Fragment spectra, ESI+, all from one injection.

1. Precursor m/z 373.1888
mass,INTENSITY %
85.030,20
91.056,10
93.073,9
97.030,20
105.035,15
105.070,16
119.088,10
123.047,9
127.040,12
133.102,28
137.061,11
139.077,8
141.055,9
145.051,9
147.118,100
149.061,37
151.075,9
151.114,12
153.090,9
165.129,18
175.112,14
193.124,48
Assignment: Composition C18H29O8+; not identified further. Estimated probability 0.97. Retention 4.0 min.

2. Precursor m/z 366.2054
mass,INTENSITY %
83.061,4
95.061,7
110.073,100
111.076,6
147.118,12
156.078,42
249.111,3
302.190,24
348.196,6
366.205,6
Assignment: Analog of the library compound (CCCCCCCCCC(=O)N=C(Cc1c[nH]cn1)C(=O)O); mass difference +58.0055, +C2H2O2. So [M+H]+ of C18H27N3O5. The link is tentative. Retention 4.1 min.

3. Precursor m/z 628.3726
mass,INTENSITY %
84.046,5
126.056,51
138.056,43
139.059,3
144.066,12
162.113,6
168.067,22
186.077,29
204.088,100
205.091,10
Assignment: Composition C32H54NO11+; not identified further. Estimated probability 0.98. Retention 4.4 min.

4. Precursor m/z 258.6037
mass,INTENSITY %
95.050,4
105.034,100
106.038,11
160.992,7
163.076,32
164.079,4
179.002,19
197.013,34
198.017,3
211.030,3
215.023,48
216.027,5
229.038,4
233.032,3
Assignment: Not annotated. Retention 4.6 min.

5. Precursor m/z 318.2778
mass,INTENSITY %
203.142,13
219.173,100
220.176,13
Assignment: Composition C21H36NO+; not identified further. Estimated probability 1.00. Retention 5.4 min.

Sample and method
Organism or sample type: Homo sapiens
Mass spectrometer: maXis
Preparation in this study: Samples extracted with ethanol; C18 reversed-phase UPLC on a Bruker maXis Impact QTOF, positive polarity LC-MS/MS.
Clinical group: healthy late preterm infant
Material: feces
Method: C18 RP-UPLC maXis Impact positive mode
Keywords: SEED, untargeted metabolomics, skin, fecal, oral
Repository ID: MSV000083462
